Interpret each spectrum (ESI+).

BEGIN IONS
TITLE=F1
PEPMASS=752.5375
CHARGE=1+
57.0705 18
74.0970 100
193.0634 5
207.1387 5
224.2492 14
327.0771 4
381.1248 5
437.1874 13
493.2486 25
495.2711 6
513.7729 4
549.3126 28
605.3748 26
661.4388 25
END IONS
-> No confident match or formula. Retention 420 s.

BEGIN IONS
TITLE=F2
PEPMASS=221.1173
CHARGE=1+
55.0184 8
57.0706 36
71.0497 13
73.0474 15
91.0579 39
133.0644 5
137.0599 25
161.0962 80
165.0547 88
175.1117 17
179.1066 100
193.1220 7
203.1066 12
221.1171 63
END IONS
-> C13H17O3+; most likely C13H16O3 as [M+H]+. No structure assigned. (p = 0.77). Retention 343 s.
Possible structures for C13H16O3 [M+H]+ (probability): 1-(5-Acetyl-2-hydroxyphenyl)-3-methylbutan-1-one, CC(=O)c1ccc(O)c(C(=O)CC(C)C)c1, p=10%; 7-tert-butyl-1-oxaspiro[4.5]deca-6,9-diene-2,8-dione, CC(C)(C)C1=CC2(C=CC1=O)CCC(=O)O2, p=3%; none of these, p=87%
Peak formulas, by exact mass: 55.0184 C3H3O+ (C10H14O2 lost); 57.0706 C4H9+ (C9H8O3 lost); 71.0497 C4H7O+ (C9H10O2 lost); 133.0644 C9H9O+ (C4H8O2 lost); 137.0599 C8H9O2+ (C5H8O lost); 161.0962 C11H13O+ (C2H4O2 lost); 165.0547 C9H9O3+ (C4H8 lost); 175.1117 C12H15O+ (CH2O2 lost); 179.1066 C11H15O2+ (C2H2O lost); 193.1220 C12H17O2+ (CO lost); 203.1066 C13H15O2+ (H2O lost); 221.1171 C13H17O3+ (precursor)

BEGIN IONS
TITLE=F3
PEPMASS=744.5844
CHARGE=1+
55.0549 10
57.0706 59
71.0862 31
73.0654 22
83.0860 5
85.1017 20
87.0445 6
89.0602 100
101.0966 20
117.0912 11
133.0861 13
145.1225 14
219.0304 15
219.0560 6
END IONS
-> C38H82NO12+; most likely C38H78O12 as [M+NH4]+. No structure assigned. Class: Organooxygen compounds. (p = 0.98). Retention 377 s.
Possible structures for C38H78O12 [M+NH4]+ (probability): CCCCCCCCCCCCOCCOCCOCCOCCOCCOCCOCCOCCOCCOCCOCCOCCCC, p=48%; CCCCCCCCCCCCCCCCOCCOCCOCCOCCOCCOCCOCCOCCOCCOCCOCCO, p=14%; none of these, p=38%
Peak formulas, by exact mass: 55.0549 C4H7+; 57.0706 C4H9+; 71.0862 C5H11+; 73.0654 C4H9O+; 83.0860 C6H11+; 85.1017 C6H13+; 87.0445 C4H7O2+; 89.0602 C4H9O2+; 101.0966 C6H13O+; 117.0912 C6H13O2+; 133.0861 C6H13O3+; 145.1225 C8H17O2+

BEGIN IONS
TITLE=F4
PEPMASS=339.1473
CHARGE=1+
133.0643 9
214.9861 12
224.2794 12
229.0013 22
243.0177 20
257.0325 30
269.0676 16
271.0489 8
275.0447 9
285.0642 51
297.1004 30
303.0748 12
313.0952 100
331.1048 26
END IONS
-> Unassigned. Retention 335 s.

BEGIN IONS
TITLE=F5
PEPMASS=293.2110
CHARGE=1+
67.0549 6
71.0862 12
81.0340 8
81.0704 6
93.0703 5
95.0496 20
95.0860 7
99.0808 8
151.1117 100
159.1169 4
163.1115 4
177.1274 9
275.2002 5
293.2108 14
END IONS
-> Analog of FA 18:3;O; mass difference -2.0157, -H2. That gives C18H28O3 ([M+H]+). The formula is firmer than the structure. Retention 332 s.
Peak formulas, by exact mass: 67.0549 C5H7+; 71.0862 C5H11+; 81.0340 C5H5O+; 81.0704 C6H9+; 93.0703 C7H9+; 95.0496 C6H7O+ (C12H22O2 lost); 95.0860 C7H11+ (C11H18O3 lost); 99.0808 C6H11O+ (C12H18O2 lost); 151.1117 C10H15O+ (C8H14O2 lost); 159.1169 C12H15+ (C6H14O3 lost); 163.1115 C11H15O+ (C7H14O2 lost); 177.1274 C12H17O+ (C6H12O2 lost); 293.2108 C18H29O3+ (precursor)

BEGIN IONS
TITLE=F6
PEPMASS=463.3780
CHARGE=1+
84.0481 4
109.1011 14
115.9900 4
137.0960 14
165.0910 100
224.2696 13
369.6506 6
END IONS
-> Composition C29H51O4+; not identified further. (p = 0.92). Retention 413 s.
Peak formulas, by exact mass: 109.1011 C8H13+; 137.0960 C9H13O+; 165.0910 C10H13O2+

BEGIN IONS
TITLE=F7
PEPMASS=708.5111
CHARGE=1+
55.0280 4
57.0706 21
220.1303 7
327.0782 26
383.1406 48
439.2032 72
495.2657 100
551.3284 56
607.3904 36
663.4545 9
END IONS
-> Not annotated. Retention 391 s.

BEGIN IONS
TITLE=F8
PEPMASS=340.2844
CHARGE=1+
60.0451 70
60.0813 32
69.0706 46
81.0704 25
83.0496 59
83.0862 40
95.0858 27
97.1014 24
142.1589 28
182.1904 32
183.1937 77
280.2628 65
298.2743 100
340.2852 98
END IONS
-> Composition C20H38NO3+; not identified further. (p = 1.00). Retention 360 s.
Peak formulas, by exact mass: 60.0451 C2H6NO+; 60.0813 C3H10N+; 69.0706 C5H9+; 81.0704 C6H9+; 83.0496 C5H7O+; 83.0862 C6H11+; 95.0858 C7H11+; 97.1014 C7H13+; 142.1589 C9H20N+ (C11H18O3 lost); 182.1904 C12H24N+ (C8H14O3 lost); 298.2743 C18H36NO2+ (C2H2O lost); 340.2852 C20H38NO3+ (precursor)

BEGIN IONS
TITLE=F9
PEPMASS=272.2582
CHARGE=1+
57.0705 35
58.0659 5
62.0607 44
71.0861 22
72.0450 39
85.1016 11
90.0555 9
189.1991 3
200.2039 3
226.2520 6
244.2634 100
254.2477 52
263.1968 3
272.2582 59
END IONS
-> Level 3: NAE 14:0 | C16H33NO2 | [M+H]+. Retention 348 s.
Peak formulas, by exact mass: 57.0705 C4H9+; 58.0659 C3H8N+; 62.0607 C2H8NO+; 71.0861 C5H11+; 72.0450 C3H6NO+; 85.1016 C6H13+ (C10H21NO2 lost); 90.0555 C3H8NO2+ (C13H26 lost); 244.2634 C15H34NO+ (CO lost); 254.2477 C16H32NO+ (H2O lost); 272.2582 C16H34NO2+ (precursor)

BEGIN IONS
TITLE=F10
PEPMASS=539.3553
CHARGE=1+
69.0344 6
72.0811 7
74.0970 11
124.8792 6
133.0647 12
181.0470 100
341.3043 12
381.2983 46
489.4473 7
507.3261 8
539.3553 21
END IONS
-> Composition C28H52NaO8+; not identified further. (p = 0.94). Retention 376 s.
Peak formulas, by exact mass: 69.0344 C4H5O+; 133.0647 C9H9O+; 181.0470 C7H10NaO4+; 381.2983 C21H42NaO4+ (C7H10O4 lost); 539.3553 C28H52NaO8+ (precursor)

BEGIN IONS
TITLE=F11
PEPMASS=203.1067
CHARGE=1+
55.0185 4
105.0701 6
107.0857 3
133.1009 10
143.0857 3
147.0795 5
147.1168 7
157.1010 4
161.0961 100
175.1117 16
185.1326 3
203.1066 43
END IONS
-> Composition C13H15O2+; not identified further. (p = 1.00). Retention 343 s.
Peak formulas, by exact mass: 55.0185 C3H3O+ (C10H12O lost); 105.0701 C8H9+ (C5H6O2 lost); 133.1009 C10H13+ (C3H2O2 lost); 147.1168 C11H15+ (C2O2 lost); 157.1010 C12H13+ (CH2O2 lost); 161.0961 C11H13O+ (C2H2O lost); 175.1117 C12H15O+ (CO lost); 203.1066 C13H15O2+ (precursor)

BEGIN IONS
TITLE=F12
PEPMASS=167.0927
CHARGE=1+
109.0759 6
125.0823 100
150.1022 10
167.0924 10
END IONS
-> C7H11N4O+; most likely C7H10N4O as [M+H]+. No structure assigned. Class: Organonitrogen compounds. (p = 0.93). Retention 482 s.
Possible structures for C7H10N4O [M+H]+ (probability): CC(=O)Nc1nc(C)nc(C)n1 (in silico), p=6%; CC(=O)Nc1nnc(C)c(C)n1 (in silico), p=5%; N-[6-(methylamino)pyrimidin-4-yl]acetamide, CNc1cc(NC(C)=O)ncn1, p=4%; none of these, p=85%
Peak formulas, by exact mass: 109.0759 C6H9N2+ (CH2N2O lost); 125.0823 C5H9N4+ (C2H2O lost); 167.0924 C7H11N4O+ (precursor)

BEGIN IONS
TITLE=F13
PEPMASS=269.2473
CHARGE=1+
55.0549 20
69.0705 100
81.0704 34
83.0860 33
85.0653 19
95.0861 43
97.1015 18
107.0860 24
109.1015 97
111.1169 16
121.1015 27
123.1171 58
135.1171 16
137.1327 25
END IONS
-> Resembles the [M+H]+ spectrum of FA 16:1 (m/z 255.2319); the precursor differs by +CH2. Likely C17H32O2, observed as [M+H]+. Suggests one more CH2 (methylated form or homolog). Treat the relationship as a lead only. Retention 348 s.
Peak formulas, by exact mass: 55.0549 C4H7+; 69.0705 C5H9+; 81.0704 C6H9+ (C11H24O2 lost); 83.0860 C6H11+ (C11H22O2 lost); 85.0653 C5H9O+ (C12H24O lost); 95.0861 C7H11+ (C10H22O2 lost); 97.1015 C7H13+ (C10H20O2 lost); 107.0860 C8H11+ (C9H22O2 lost); 109.1015 C8H13+ (C9H20O2 lost); 111.1169 C8H15+ (C9H18O2 lost); 121.1015 C9H13+ (C8H20O2 lost); 123.1171 C9H15+ (C8H18O2 lost); 135.1171 C10H15+ (C7H18O2 lost); 137.1327 C10H17+ (C7H16O2 lost)

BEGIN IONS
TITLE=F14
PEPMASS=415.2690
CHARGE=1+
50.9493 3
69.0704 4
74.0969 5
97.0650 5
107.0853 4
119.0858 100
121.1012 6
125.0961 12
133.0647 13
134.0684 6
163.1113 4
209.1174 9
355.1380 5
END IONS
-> Composition C22H39O7+; not identified further. This ion alone may not settle the call. (p = 0.92). Retention 339 s.
Peak formulas, by exact mass: 69.0704 C5H9+; 97.0650 C6H9O+; 107.0853 C8H11+; 119.0858 C9H11+; 121.1012 C9H13+; 125.0961 C8H13O+; 133.0647 C9H9O+; 163.1113 C11H15O+; 209.1174 C12H17O3+

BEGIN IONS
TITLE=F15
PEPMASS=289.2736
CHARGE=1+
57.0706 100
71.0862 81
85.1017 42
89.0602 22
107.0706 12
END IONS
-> C17H37O3+; most likely C17H36O3 as [M+H]+. No structure assigned. Class: Organooxygen compounds. (p = 0.99). Retention 358 s.
Possible structures for C17H36O3 [M+H]+ (probability): 2-(2-tridecoxyethoxy)ethanol, CCCCCCCCCCCCCOCCOCCO, p=27%; none of these, p=73%
Peak formulas, by exact mass: 57.0706 C4H9+; 71.0862 C5H11+; 85.1017 C6H13+; 107.0706 C4H11O3+ (C13H26 lost)

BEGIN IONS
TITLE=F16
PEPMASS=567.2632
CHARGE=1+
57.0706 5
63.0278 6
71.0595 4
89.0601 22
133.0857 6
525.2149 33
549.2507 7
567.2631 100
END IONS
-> Unknown. Retention 368 s.

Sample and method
Listed for the study as a whole: Botrytis cinerea, Bacillus subtilis
MS platform: Q Exactive HF
Method: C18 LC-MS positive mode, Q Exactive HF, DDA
Project: Botrytis-Bacillus - Interaction
Tags: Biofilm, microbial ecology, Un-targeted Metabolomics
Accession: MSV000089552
